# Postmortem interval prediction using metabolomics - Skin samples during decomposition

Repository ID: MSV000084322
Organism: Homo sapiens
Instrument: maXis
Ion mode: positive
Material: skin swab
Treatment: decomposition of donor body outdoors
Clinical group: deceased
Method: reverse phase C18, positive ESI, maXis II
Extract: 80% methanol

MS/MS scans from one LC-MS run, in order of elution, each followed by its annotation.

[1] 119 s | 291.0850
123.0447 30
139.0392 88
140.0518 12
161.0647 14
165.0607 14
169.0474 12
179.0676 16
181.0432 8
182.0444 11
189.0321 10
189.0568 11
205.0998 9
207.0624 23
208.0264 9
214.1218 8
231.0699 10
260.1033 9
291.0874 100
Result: Composition C15H15O6+; not identified further. Likely class: Flavonoids. Confidence 0.99.
Candidates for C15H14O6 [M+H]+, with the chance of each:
epicatechin, Oc1cc(O)c2c(c1)OC(c1ccc(O)c(O)c1)C(O)C2: 0.10
3`,4,4`,5,7-Pentahydroxyflavan, Oc1cc(O)c2c(c1)OC(c1ccc(O)c(O)c1)CC2O: 0.06
not listed: 0.84
Peak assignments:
m/z 123.0447 C7H7O2+ (C8H8O4 lost)
m/z 139.0392 C7H7O3+ (C8H8O3 lost)
m/z 189.0568 C11H9O3+ (C4H6O3 lost)
m/z 291.0874 C15H15O6+ (precursor)

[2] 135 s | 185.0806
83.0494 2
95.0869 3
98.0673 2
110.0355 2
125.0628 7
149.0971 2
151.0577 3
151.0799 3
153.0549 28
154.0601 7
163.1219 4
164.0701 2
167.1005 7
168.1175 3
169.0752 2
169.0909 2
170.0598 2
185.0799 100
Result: Composition C9H13O4+; not identified further. May be an in-source fragment. Confidence 0.96.
Peak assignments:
m/z 83.0494 C5H7O+ (C4H6O3 lost)
m/z 95.0869 C7H11+ (C2H2O4 lost)
m/z 153.0549 C8H9O3+ (CH4O lost)
m/z 185.0799 C9H13O4+ (precursor)

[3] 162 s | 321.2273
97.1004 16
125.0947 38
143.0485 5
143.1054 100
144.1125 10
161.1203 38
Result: Composition C16H33O6+; not identified further. Confidence 0.99.
Peak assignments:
m/z 97.1004 C7H13+
m/z 125.0947 C8H13O+ (C8H20O5 lost)
m/z 143.1054 C8H15O2+ (C8H18O4 lost)

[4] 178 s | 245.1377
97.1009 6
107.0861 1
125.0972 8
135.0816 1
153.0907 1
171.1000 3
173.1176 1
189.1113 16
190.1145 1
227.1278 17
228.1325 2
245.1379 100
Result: Composition C12H21O5+; not identified further. Confidence 0.96.
Peak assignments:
m/z 97.1009 C7H13+ (C5H8O5 lost)
m/z 107.0861 C8H11+ (C4H10O5 lost)
m/z 125.0972 C8H13O+ (C4H8O4 lost)
m/z 135.0816 C9H11O+ (C3H10O4 lost)
m/z 153.0907 C9H13O2+ (C3H8O3 lost)
m/z 171.1000 C9H15O3+ (C3H6O2 lost)
m/z 173.1176 C9H17O3+ (C3H4O2 lost)
m/z 189.1113 C9H17O4+ (C3H4O lost)
m/z 227.1278 C12H19O4+ (H2O lost)
m/z 245.1379 C12H21O5+ (precursor)

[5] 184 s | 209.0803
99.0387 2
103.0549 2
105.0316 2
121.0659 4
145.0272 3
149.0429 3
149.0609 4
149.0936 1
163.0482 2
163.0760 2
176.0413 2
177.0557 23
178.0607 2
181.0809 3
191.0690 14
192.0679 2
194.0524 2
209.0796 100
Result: Likely formula C11H12O4 ([M+H]+, ion C11H13O4+). Confidence 0.91.
Candidates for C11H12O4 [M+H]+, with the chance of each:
Sinapaldehyde, COc1cc(C=CC=O)cc(OC)c1O: 0.33
Methyl ferulate, COC(=O)C=Cc1ccc(O)c(OC)c1: 0.04
not listed: 0.63
Peak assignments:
m/z 103.0549 C8H7+ (C3H6O4 lost)
m/z 121.0659 C8H9O+ (C3H4O3 lost)
m/z 145.0272 C9H5O2+ (C2H8O2 lost)
m/z 149.0609 C9H9O2+ (C2H4O2 lost)
m/z 163.0760 C10H11O2+ (CH2O2 lost)
m/z 177.0557 C10H9O3+ (CH4O lost)
m/z 191.0690 C11H11O3+ (H2O lost)
m/z 209.0796 C11H13O4+ (precursor)

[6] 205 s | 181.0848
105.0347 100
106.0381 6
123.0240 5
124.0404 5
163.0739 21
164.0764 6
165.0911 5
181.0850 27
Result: Likely formula C10H12O3 ([M+H]+, ion C10H13O3+). Confidence 0.95.
Candidates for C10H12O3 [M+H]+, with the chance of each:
3-hydroxypropyl benzoate, O=C(OCCCO)c1ccccc1: 0.30
2-hydroxypropyl benzoate, CC(O)COC(=O)c1ccccc1: 0.13
not listed: 0.57
Peak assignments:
m/z 105.0347 C7H5O+ (C3H8O2 lost)
m/z 163.0739 C10H11O2+ (H2O lost)
m/z 181.0850 C10H13O3+ (precursor)

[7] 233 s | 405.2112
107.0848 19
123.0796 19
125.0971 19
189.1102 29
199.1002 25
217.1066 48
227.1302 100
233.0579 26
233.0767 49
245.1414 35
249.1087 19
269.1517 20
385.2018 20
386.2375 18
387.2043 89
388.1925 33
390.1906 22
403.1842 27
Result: C23H28F3N2O+ fits the precursor and fragments; [M+H]+ of C23H27F3N2O. Structure not assigned.
Peak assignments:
m/z 107.0848 C8H11+
m/z 123.0796 C8H11O+
m/z 125.0971 C8H13O+
m/z 189.1102 C10H15F2O+
m/z 233.0579 C14H8F3+ (C9H20N2O lost)
m/z 233.0767 C14H11F2O+ (C9H17FN2 lost)
m/z 249.1087 C15H15F2O+ (C8H13FN2 lost)
m/z 269.1517 C16H20F3+ (C7H8N2O lost)
m/z 387.2043 C23H26F3N2+ (H2O lost)
m/z 388.1925 C23H25F3NO+ (NH3 lost)

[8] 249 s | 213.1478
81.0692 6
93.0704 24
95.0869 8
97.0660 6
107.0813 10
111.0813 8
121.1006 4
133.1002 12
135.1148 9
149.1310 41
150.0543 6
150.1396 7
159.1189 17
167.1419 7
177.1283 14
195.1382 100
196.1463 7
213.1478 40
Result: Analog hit: Loliolide | CC1(C)CC(O)CC2(C)OC(=O)C=C12 | [M+H]+ | delta +16.0313 | +CH4. So [M+H]+ of C12H20O3. The formula is firmer than the structure.
Peak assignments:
m/z 81.0692 C6H9+ (C6H12O3 lost)
m/z 93.0704 C7H9+ (C5H12O3 lost)
m/z 95.0869 C7H11+ (C5H10O3 lost)
m/z 111.0813 C7H11O+ (C5H10O2 lost)
m/z 121.1006 C9H13+ (C3H8O3 lost)
m/z 133.1002 C10H13+ (C2H8O3 lost)
m/z 149.1310 C11H17+ (CH2O2 + H2O lost)
m/z 167.1419 C11H19O+ (CH2O2 lost)
m/z 177.1283 C12H17O+ (2 H2O lost)
m/z 195.1382 C12H19O2+ (H2O lost)
m/z 213.1478 C12H21O3+ (precursor)

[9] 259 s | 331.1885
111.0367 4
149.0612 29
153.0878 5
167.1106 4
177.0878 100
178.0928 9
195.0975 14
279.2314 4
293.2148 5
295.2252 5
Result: Composition C18H28NaO4+; not identified further. Confidence 0.91.
Peak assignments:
m/z 149.0612 C9H9O2+ (C9H19NaO2 lost)
m/z 153.0878 C7H14NaO2+ (C11H14O2 lost)
m/z 177.0878 C9H14NaO2+ (C9H14O2 lost)
m/z 195.0975 C9H16NaO3+ (C9H12O lost)

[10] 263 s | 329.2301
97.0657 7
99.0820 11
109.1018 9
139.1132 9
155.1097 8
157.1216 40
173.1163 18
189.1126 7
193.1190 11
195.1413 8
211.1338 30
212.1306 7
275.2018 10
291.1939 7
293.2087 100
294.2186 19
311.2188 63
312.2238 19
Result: Likely formula C18H32O5 ([M+H]+, ion C18H33O5+). Confidence 0.82.
Peak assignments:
m/z 97.0657 C6H9O+
m/z 99.0820 C6H11O+
m/z 109.1018 C8H13+
m/z 139.1132 C9H15O+ (C9H18O4 lost)
m/z 157.1216 C9H17O2+ (C9H16O3 lost)
m/z 173.1163 C9H17O3+ (C9H16O2 lost)
m/z 189.1126 C9H17O4+ (C9H16O lost)
m/z 211.1338 C12H19O3+ (C6H14O2 lost)
m/z 275.2018 C18H27O2+ (3 H2O lost)
m/z 293.2087 C18H29O3+ (2 H2O lost)
m/z 311.2188 C18H31O4+ (H2O lost)

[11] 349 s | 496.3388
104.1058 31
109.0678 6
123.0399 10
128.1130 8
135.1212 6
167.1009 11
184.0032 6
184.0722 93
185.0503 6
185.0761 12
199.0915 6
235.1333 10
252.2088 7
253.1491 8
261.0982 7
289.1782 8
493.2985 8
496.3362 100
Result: LPC 16:0, C24H50NO7P, [M+H]+; lysophosphatidylcholine by its class-specific fragments.
Peak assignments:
m/z 104.1058 C5H14NO+
m/z 184.0722 C5H15NO4P+
m/z 235.1333 C14H19O3+
m/z 496.3362 C24H51NO7P+ (precursor)

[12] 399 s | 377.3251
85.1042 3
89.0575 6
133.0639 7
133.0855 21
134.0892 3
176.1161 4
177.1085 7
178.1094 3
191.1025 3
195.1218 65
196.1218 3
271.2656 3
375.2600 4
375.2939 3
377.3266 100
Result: Likely formula C21H44O5 ([M+H]+, ion C21H45O5+). Confidence 0.95.
Candidates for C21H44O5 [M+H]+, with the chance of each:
2-[2-[2-(2-tridecoxyethoxy)ethoxy]ethoxy]ethanol, CCCCCCCCCCCCCOCCOCCOCCOCCO: 0.38
1-[2-[2-[2-(2-pentoxyethoxy)ethoxy]ethoxy]ethoxy]octane, CCCCCCCCOCCOCCOCCOCCOCCCCC: 0.04
1-[2-[2-[2-(2-hexoxyethoxy)ethoxy]ethoxy]ethoxy]heptane, CCCCCCCOCCOCCOCCOCCOCCCCCC: 0.03
not listed: 0.55
Peak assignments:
m/z 195.1218 C8H19O5+ (C13H26 lost)
m/z 271.2656 C17H35O2+ (C4H10O3 lost)
m/z 377.3266 C21H45O5+ (precursor)

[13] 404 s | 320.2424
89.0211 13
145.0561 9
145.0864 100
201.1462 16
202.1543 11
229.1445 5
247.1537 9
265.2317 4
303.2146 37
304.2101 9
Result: Likely formula C16H30O5 ([M+NH4]+, ion C16H34NO5+). Confidence 0.96.
Peak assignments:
m/z 145.0864 C7H13O3+ (C9H21NO2 lost)
m/z 247.1537 C12H23O5+ (C4H11N lost)
m/z 303.2146 C16H31O5+ (NH3 lost)
m/z 304.2101 C15H30NO5+ (CH4 lost)
